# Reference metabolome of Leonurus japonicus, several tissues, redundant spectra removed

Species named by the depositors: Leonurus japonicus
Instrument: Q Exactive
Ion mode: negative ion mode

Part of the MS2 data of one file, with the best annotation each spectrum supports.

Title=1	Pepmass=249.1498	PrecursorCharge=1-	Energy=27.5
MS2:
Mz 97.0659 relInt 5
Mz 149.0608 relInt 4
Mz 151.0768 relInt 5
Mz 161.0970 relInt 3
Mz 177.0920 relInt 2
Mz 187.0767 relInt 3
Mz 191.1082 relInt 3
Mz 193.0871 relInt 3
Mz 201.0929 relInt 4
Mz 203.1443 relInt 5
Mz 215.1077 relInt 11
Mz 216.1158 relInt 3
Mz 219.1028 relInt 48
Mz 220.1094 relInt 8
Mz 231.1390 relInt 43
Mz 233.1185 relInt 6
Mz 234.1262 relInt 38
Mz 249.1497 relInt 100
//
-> Ion formula C15H21O3-; adduct and structure open.
Assigned peaks: 97.0659 C6H9O- (C9H12O2 lost); 149.0608 C9H9O2- (C6H12O lost); 151.0768 C9H11O2- (C6H10O lost); 161.0970 C11H13O- (C4H8O2 lost); 177.0920 C11H13O2- (C4H8O lost); 187.0767 C12H11O2- (C3H10O lost); 191.1082 C12H15O2- (C3H6O lost); 193.0871 C11H13O3- (C4H8 lost); 201.0929 C13H13O2- (C2H8O lost); 203.1443 C14H19O- (CH2O2 lost); 215.1077 C14H15O2- (CH6O lost); 219.1028 C13H15O3- (C2H6 lost); 231.1390 C15H19O2- (H2O lost); 233.1185 C14H17O3- (CH4 lost); 234.1262 C14H18O3-•; 249.1497 precursor

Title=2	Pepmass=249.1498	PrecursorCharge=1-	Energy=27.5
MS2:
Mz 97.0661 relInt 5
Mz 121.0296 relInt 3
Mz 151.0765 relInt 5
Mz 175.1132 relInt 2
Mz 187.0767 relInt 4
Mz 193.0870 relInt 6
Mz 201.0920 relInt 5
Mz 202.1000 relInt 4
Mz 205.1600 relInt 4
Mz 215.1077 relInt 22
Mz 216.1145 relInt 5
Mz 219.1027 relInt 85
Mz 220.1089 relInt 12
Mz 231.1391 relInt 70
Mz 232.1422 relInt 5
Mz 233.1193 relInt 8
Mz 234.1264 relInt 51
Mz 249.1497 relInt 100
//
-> Ion formula C15H21O3-; adduct and structure open.
Assigned peaks: 97.0661 C6H9O- (C9H12O2 lost); 151.0765 C9H11O2- (C6H10O lost); 187.0767 C12H11O2- (C3H10O lost); 193.0870 C11H13O3- (C4H8 lost); 201.0920 C13H13O2- (C2H8O lost); 205.1600 C14H21O- (CO2 lost); 215.1077 C14H15O2- (CH6O lost); 219.1027 C13H15O3- (C2H6 lost); 231.1391 C15H19O2- (H2O lost); 233.1193 C14H17O3- (CH4 lost); 234.1264 C14H18O3-•; 249.1497 precursor

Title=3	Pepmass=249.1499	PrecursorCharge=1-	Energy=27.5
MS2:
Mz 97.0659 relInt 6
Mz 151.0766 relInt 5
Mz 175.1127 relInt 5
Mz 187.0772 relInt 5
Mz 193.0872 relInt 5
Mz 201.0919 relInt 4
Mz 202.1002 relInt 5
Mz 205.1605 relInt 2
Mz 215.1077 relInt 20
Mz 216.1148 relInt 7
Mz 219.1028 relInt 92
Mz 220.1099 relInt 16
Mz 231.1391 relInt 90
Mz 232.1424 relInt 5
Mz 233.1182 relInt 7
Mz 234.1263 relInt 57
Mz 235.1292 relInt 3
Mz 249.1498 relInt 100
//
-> Ion formula C15H21O3-; adduct and structure open.
Assigned peaks: 97.0659 C6H9O- (C9H12O2 lost); 151.0766 C9H11O2- (C6H10O lost); 175.1127 C12H15O- (C3H6O2 lost); 187.0772 C12H11O2- (C3H10O lost); 193.0872 C11H13O3- (C4H8 lost); 201.0919 C13H13O2- (C2H8O lost); 215.1077 C14H15O2- (CH6O lost); 219.1028 C13H15O3- (C2H6 lost); 220.1099 C13H16O3-•; 231.1391 C15H19O2- (H2O lost); 233.1182 C14H17O3- (CH4 lost); 234.1263 C14H18O3-•; 249.1498 precursor

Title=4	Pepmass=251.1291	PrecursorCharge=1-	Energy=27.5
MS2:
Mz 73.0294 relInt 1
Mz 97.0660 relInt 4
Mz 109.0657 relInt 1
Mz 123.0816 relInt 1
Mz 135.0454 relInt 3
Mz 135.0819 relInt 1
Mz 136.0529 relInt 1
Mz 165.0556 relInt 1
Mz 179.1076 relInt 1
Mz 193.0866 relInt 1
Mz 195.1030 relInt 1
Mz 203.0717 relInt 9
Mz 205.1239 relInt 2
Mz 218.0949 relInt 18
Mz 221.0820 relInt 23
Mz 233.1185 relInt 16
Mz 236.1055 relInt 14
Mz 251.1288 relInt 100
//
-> Ion formula C14H19O4-; adduct and structure open.
Assigned peaks: 73.0294 C3H5O2- (C11H14O2 lost); 97.0660 C6H9O- (C8H10O3 lost); 109.0657 C7H9O- (C7H10O3 lost); 123.0816 C8H11O- (C6H8O3 lost); 135.0454 C8H7O2- (C6H12O2 lost); 135.0819 C9H11O- (C5H8O3 lost); 165.0556 C9H9O3- (C5H10O lost); 179.1076 C11H15O2- (C3H4O2 lost); 193.0866 C11H13O3- (C3H6O lost); 195.1030 C11H15O3- (C3H4O lost); 203.0717 C12H11O3- (C2H8O lost); 205.1239 C13H17O2- (CH2O2 lost); 218.0949 C13H14O3-•; 221.0820 C12H13O4- (C2H6 lost); 233.1185 C14H17O3- (H2O lost); 236.1055 C13H16O4-•; 251.1288 precursor

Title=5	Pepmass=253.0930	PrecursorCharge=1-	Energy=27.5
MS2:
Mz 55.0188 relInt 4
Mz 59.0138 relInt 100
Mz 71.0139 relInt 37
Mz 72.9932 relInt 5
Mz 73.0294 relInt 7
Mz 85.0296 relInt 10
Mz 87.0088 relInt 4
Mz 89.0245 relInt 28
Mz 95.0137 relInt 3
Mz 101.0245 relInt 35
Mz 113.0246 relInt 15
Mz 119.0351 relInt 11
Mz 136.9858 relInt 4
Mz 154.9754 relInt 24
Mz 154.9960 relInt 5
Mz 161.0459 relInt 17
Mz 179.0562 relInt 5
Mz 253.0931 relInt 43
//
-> Ion formula C9H17O8-; adduct and structure open. Class: Glycerolipids.
Assigned peaks: 55.0188 C3H3O- (C6H14O7 lost); 59.0138 C2H3O2- (C7H14O6 lost); 71.0139 C3H3O2- (C6H14O6 lost); 72.9932 C2HO3- (C7H16O5 lost); 73.0294 C3H5O2- (C6H12O6 lost); 85.0296 C4H5O2- (C5H12O6 lost); 89.0245 C3H5O3- (C6H12O5 lost); 101.0245 C4H5O3- (C5H12O5 lost); 113.0246 C5H5O3- (C4H12O5 lost); 119.0351 C4H7O4- (C5H10O4 lost); 161.0459 C6H9O5- (C3H8O3 lost); 179.0562 C6H11O6- (C3H6O2 lost); 253.0931 precursor
